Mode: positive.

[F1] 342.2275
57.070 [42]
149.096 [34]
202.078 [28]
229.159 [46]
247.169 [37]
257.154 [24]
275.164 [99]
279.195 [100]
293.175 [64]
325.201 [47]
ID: C18H32NO5+; most likely C18H28O5 as [M+NH4]+. No structure assigned. Observed at 568 s.
Fragment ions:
  57.070: C4H9+
  149.096: C10H13O+
  229.159: C16H21O+
  247.169: C16H23O2+ (C2H9NO3 lost)
  257.154: C17H21O2+ (CH11NO3 lost)
  275.164: C17H23O3+ (CH9NO2 lost)
  279.195: C17H27O3+ (CH5NO2 lost)
  293.175: C17H25O4+ (CH7NO lost)
  325.201: C18H29O5+ (NH3 lost)

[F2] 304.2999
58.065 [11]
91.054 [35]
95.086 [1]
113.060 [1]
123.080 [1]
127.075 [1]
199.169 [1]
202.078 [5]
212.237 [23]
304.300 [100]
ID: Benzododecinium, CCCCCCCCCCCC[N+](C)(C)Cc1ccccc1 or a close isomer (C21H38N, [M]+). Likely class: Benzene and substituted derivatives. Observed at 568 s.
Fragment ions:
  58.065: C3H8N+
  91.054: C7H7+
  212.237: C14H30N+ (C7H8 lost)
  304.300: C21H38N+ precursor
Candidates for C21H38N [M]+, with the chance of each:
  Benzododecinium, CCCCCCCCCCCC[N+](C)(C)Cc1ccccc1 0.95
  not listed 0.05

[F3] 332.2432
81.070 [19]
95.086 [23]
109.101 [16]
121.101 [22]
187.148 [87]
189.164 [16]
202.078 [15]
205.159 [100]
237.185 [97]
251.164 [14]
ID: Composition C17H34NO5+; not identified further. Observed at 568 s.
Fragment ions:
  81.070: C6H9+
  95.086: C7H11+
  109.101: C8H13+
  187.148: C14H19+
  189.164: C14H21+
  205.159: C14H21O+
  237.185: C15H25O2+ (C2H9NO3 lost)
  251.164: C15H23O3+ (C2H11NO2 lost)

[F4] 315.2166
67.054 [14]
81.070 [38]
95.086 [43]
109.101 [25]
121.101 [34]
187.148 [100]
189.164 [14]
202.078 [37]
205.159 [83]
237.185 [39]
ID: C17H31O5+; most likely C17H30O5 as [M+H]+. No structure assigned. Observed at 568 s.
Fragment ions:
  67.054: C5H7+
  81.070: C6H9+
  95.086: C7H11+
  109.101: C8H13+
  187.148: C14H19+
  189.164: C14H21+
  205.159: C14H21O+
  237.185: C15H25O2+ (C2H6O3 lost)

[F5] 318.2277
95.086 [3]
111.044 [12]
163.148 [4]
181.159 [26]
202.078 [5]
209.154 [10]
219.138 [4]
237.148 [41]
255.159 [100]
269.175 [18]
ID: C16H32NO5+; most likely C16H28O5 as [M+NH4]+. No structure assigned. Observed at 569 s.
Fragment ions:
  111.044: C6H7O2+
  163.148: C12H19+
  181.159: C12H21O+
  209.154: C13H21O2+
  237.148: C14H21O3+ (C2H11NO2 lost)
  255.159: C14H23O4+ (C2H9NO lost)
  269.175: C15H25O4+ (CH7NO lost)

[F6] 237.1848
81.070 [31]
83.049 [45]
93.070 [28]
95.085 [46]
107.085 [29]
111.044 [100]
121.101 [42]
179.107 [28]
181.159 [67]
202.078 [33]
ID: Composition C15H25O2+; not identified further. Possibly an in-source product of F3. Observed at 569 s.
Fragment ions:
  81.070: C6H9+
  83.049: C5H7O+
  93.070: C7H9+
  95.085: C7H11+
  107.085: C8H11+
  111.044: C6H7O2+
  179.107: C11H15O2+ (C4H10 lost)
  181.159: C12H21O+ (C3H4O lost)

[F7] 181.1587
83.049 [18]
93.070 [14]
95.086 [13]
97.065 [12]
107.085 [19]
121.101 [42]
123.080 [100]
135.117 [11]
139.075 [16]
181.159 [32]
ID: Composition C12H21O+; not identified further. Observed at 570 s.
Fragment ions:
  83.049: C5H7O+ (C7H14 lost)
  93.070: C7H9+ (C5H12O lost)
  95.086: C7H11+ (C5H10O lost)
  97.065: C6H9O+ (C6H12 lost)
  107.085: C8H11+ (C4H10O lost)
  135.117: C10H15+ (C2H6O lost)
  181.159: C12H21O+ precursor

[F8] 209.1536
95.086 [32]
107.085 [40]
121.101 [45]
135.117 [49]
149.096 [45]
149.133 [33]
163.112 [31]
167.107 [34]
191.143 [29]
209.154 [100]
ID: Composition C13H21O2+; not identified further. Observed at 570 s.
Fragment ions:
  95.086: C7H11+
  107.085: C8H11+
  135.117: C10H15+ (C3H6O2 lost)
  149.096: C10H13O+ (C3H8O lost)
  149.133: C11H17+ (C2H4O2 lost)
  163.112: C11H15O+ (C2H6O lost)
  167.107: C10H15O2+ (C3H6 lost)
  191.143: C13H19O+ (H2O lost)
  209.154: C13H21O2+ precursor

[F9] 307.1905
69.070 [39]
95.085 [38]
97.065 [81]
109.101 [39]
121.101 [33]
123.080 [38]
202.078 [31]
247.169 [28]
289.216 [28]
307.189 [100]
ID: Composition C18H27O4+; not identified further. Observed at 571 s.
Fragment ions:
  69.070: C5H9+
  95.085: C7H11+
  97.065: C6H9O+
  109.101: C8H13+
  247.169: C16H23O2+ (C2H4O2 lost)
  307.189: C18H27O4+ precursor

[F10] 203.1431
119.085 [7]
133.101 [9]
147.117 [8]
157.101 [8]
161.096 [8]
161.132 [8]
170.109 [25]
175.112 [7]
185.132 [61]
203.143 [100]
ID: Composition C14H19O+; not identified further. Observed at 572 s.
Fragment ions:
  119.085: C9H11+ (C5H8O lost)
  133.101: C10H13+ (C4H6O lost)
  147.117: C11H15+ (C3H4O lost)
  157.101: C12H13+ (C2H6O lost)
  161.096: C11H13O+ (C3H6 lost)
  161.132: C12H17+ (C2H2O lost)
  170.109: C13H14+•
  175.112: C12H15O+ (C2H4 lost)
  185.132: C14H17+ (H2O lost)
  203.143: C14H19O+ precursor

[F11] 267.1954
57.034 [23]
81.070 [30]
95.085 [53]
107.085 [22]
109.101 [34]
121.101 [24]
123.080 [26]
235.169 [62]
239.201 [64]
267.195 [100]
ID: Composition C16H27O3+; not identified further. Observed at 572 s.
Fragment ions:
  57.034: C3H5O+
  81.070: C6H9+
  95.085: C7H11+
  107.085: C8H11+
  109.101: C8H13+
  235.169: C15H23O2+ (CH4O lost)
  239.201: C15H27O2+ (CO lost)
  267.195: C16H27O3+ precursor

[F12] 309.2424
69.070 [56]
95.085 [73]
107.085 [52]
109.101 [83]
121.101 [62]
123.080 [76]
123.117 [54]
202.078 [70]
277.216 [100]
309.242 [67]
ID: Composition C19H33O3+; not identified further. Observed at 573 s.
Fragment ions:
  69.070: C5H9+
  95.085: C7H11+
  107.085: C8H11+
  109.101: C8H13+
  123.117: C9H15+
  277.216: C18H29O2+ (CH4O lost)
  309.242: C19H33O3+ precursor

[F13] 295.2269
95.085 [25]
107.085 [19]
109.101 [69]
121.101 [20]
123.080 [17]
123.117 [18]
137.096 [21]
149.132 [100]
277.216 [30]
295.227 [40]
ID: Composition C18H31O3+; not identified further. Observed at 574 s.
Fragment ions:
  95.085: C7H11+
  107.085: C8H11+
  109.101: C8H13+
  123.117: C9H15+
  149.132: C11H17+
  277.216: C18H29O2+ (H2O lost)
  295.227: C18H31O3+ precursor

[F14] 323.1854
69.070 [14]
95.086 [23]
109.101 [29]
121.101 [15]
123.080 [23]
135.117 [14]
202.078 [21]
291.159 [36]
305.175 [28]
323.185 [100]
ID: Best ion formula, uncertain: C18H27O5+. Observed at 575 s.
Fragment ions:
  69.070: C5H9+
  95.086: C7H11+
  109.101: C8H13+
  135.117: C10H15+
  291.159: C17H23O4+ (CH4O lost)
  305.175: C18H25O4+ (H2O lost)
  323.185: C18H27O5+ precursor

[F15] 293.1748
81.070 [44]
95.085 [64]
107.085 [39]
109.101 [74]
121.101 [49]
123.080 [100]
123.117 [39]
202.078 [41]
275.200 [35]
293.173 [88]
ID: C17H25O4+; most likely C17H24O4 as [M+H]+. No structure assigned. Observed at 576 s.
Fragment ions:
  81.070: C6H9+
  95.085: C7H11+
  107.085: C8H11+
  109.101: C8H13+
  123.117: C9H15+
  293.173: C17H25O4+ precursor

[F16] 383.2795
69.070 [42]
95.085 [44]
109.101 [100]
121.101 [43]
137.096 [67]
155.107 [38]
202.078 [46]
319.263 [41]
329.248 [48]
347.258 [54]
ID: Composition C22H39O5+; not identified further. Observed at 576 s.
Fragment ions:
  69.070: C5H9+
  95.085: C7H11+
  109.101: C8H13+
  155.107: C9H15O2+
  319.263: C21H35O2+ (CH2O2 + H2O lost)
  329.248: C22H33O2+ (3 H2O lost)
  347.258: C22H35O3+ (2 H2O lost)

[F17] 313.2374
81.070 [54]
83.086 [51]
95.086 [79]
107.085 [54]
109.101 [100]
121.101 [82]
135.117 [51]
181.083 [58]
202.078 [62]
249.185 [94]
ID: C18H33O4+; most likely C18H32O4 as [M+H]+. No structure assigned. Observed at 577 s.
Fragment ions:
  81.070: C6H9+
  83.086: C6H11+
  95.086: C7H11+
  107.085: C8H11+
  109.101: C8H13+
  135.117: C10H15+
  249.185: C16H25O2+ (C2H8O2 lost)
Candidates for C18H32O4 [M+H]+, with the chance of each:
  dimethyl (E)-hexadec-7-enedioate, COC(=O)CCCCCC=CCCCCCCCC(=O)OC 0.35
  not listed 0.65

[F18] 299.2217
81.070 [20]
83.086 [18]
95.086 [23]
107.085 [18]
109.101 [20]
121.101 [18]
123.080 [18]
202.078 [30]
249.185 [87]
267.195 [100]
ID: C17H31O4+; most likely C17H30O4 as [M+H]+. No structure assigned. Observed at 579 s.
Fragment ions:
  81.070: C6H9+
  83.086: C6H11+
  95.086: C7H11+
  107.085: C8H11+
  109.101: C8H13+
  249.185: C16H25O2+ (CH6O2 lost)
  267.195: C16H27O3+ (CH4O lost)

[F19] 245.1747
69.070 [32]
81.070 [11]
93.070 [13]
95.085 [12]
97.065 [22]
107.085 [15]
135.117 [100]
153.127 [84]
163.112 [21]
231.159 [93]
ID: C13H25O4+; most likely C13H24O4 as [M+H]+. No structure assigned. Likely class: Fatty Acyls. Observed at 580 s.
Fragment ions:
  69.070: C5H9+
  81.070: C6H9+
  93.070: C7H9+
  95.085: C7H11+
  97.065: C6H9O+
  107.085: C8H11+
  135.117: C10H15+
  153.127: C10H17O+ (C3H8O3 lost)
  163.112: C11H15O+ (C2H10O3 lost)
  231.159: C12H23O4+ (CH2 lost)
Candidates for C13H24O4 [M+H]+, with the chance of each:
  Dimethyl undecanedioate, COC(=O)CCCCCCCCCC(=O)OC 0.14
  12-methoxy-12-oxododecanoic acid, COC(=O)CCCCCCCCCCC(=O)O 0.04
  not listed 0.82

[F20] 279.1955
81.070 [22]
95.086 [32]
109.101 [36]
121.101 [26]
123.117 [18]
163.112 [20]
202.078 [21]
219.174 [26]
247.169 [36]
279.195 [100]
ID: Composition C17H27O3+; not identified further. Observed at 581 s.
Fragment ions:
  81.070: C6H9+
  95.086: C7H11+
  109.101: C8H13+
  123.117: C9H15+
  163.112: C11H15O+
  219.174: C15H23O+ (C2H4O2 lost)
  247.169: C16H23O2+ (CH4O lost)
  279.195: C17H27O3+ precursor

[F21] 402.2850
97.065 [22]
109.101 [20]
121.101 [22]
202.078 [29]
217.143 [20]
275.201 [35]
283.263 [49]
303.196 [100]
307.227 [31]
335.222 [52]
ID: C21H40NO6+; most likely C21H36O6 as [M+NH4]+. No structure assigned. Observed at 582 s.
Fragment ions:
  97.065: C6H9O+
  109.101: C8H13+
  217.143: C11H21O4+
  275.201: C18H27O2+
  283.263: C18H35O2+
  303.196: C19H27O3+ (C2H13NO3 lost)
  307.227: C19H31O3+ (C2H9NO3 lost)
  335.222: C20H31O4+ (CH9NO2 lost)

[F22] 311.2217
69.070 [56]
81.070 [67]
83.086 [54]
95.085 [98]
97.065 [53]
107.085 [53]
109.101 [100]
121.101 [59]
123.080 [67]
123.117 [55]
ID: Composition C18H31O4+; not identified further. Observed at 583 s.
Fragment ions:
  69.070: C5H9+
  81.070: C6H9+
  83.086: C6H11+
  95.085: C7H11+
  97.065: C6H9O+
  107.085: C8H11+
  109.101: C8H13+
  123.117: C9H15+

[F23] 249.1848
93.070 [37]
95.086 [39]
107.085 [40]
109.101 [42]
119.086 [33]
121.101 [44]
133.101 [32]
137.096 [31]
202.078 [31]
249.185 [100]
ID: Composition C16H25O2+; not identified further. Observed at 583 s.
Fragment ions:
  93.070: C7H9+
  95.086: C7H11+
  107.085: C8H11+
  109.101: C8H13+
  119.086: C9H11+
  133.101: C10H13+
  249.185: C16H25O2+ precursor

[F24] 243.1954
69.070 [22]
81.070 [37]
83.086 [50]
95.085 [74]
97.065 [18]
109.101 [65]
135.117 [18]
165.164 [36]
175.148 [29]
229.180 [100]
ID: C14H27O3+; most likely C14H26O3 as [M+H]+. No structure assigned. Observed at 585 s.
Fragment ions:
  69.070: C5H9+
  81.070: C6H9+
  83.086: C6H11+
  95.085: C7H11+
  97.065: C6H9O+
  109.101: C8H13+
  165.164: C12H21+ (C2H6O3 lost)
  175.148: C13H19+ (CH8O3 lost)
  229.180: C13H25O3+ (CH2 lost)
Candidates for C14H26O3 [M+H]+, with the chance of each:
  methyl 11-oxotridecanoate, CCC(=O)CCCCCCCCCC(=O)OC 0.14
  not listed 0.86

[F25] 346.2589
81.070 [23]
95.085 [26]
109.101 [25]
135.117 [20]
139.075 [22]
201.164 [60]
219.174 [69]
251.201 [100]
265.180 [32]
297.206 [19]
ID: Composition C18H36NO5+; not identified further. Observed at 587 s.
Fragment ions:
  81.070: C6H9+
  95.085: C7H11+
  109.101: C8H13+
  135.117: C10H15+
  139.075: C8H11O2+
  201.164: C15H21+
  219.174: C15H23O+
  251.201: C16H27O2+ (C2H9NO3 lost)
  265.180: C16H25O3+ (C2H11NO2 lost)
  297.206: C17H29O4+ (CH7NO lost)

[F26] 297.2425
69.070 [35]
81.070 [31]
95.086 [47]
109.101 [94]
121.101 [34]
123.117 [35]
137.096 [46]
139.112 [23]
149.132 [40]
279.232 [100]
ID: Composition C18H33O3+; not identified further. Observed at 588 s.
Fragment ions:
  69.070: C5H9+
  81.070: C6H9+
  95.086: C7H11+
  109.101: C8H13+
  123.117: C9H15+
  139.112: C9H15O+
  149.132: C11H17+
  279.232: C18H31O2+ (H2O lost)

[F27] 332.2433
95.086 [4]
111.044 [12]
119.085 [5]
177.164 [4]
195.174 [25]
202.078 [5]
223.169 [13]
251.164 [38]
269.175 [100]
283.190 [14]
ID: C17H34NO5+; most likely C17H30O5 as [M+NH4]+. No structure assigned. Observed at 590 s.
Fragment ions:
  111.044: C6H7O2+
  119.085: C9H11+
  195.174: C13H23O+
  223.169: C14H23O2+
  251.164: C15H23O3+ (C2H11NO2 lost)
  269.175: C15H25O4+ (C2H9NO lost)
  283.190: C16H27O4+ (CH7NO lost)

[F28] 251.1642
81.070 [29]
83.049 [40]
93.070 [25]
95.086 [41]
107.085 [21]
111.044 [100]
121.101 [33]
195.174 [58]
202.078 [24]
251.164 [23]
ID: Composition C15H23O3+; not identified further. Observed at 590 s.
Fragment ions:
  81.070: C6H9+
  83.049: C5H7O+
  93.070: C7H9+
  95.086: C7H11+
  107.085: C8H11+
  111.044: C6H7O2+
  195.174: C13H23O+ (C2O2 lost)
  251.164: C15H23O3+ precursor

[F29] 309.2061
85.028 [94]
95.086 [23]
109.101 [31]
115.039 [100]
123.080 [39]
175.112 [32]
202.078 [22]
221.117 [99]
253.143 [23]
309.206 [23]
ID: Composition C18H29O4+; not identified further. Observed at 590 s.
Fragment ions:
  85.028: C4H5O2+
  95.086: C7H11+
  109.101: C8H13+
  115.039: C5H7O3+
  175.112: C12H15O+
  221.117: C13H17O3+ (C5H12O lost)
  253.143: C14H21O4+ (C4H8 lost)
  309.206: C18H29O4+ precursor

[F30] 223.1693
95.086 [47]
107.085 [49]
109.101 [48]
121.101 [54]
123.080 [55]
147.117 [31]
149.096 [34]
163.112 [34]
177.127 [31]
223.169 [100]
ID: Composition C14H23O2+; not identified further. Observed at 590 s.
Fragment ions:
  95.086: C7H11+
  107.085: C8H11+
  109.101: C8H13+
  147.117: C11H15+ (C3H8O2 lost)
  149.096: C10H13O+ (C4H10O lost)
  163.112: C11H15O+ (C3H8O lost)
  177.127: C12H17O+ (C2H6O lost)
  223.169: C14H23O2+ precursor

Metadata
Mass spectrometer: Orbitrap Exploris 120
Preparation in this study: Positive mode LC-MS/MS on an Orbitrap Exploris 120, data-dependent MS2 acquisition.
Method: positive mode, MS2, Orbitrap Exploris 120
Material: marine dissolved organic matter
Project: DOM Interlab LCMS Study - Lab 19
Repository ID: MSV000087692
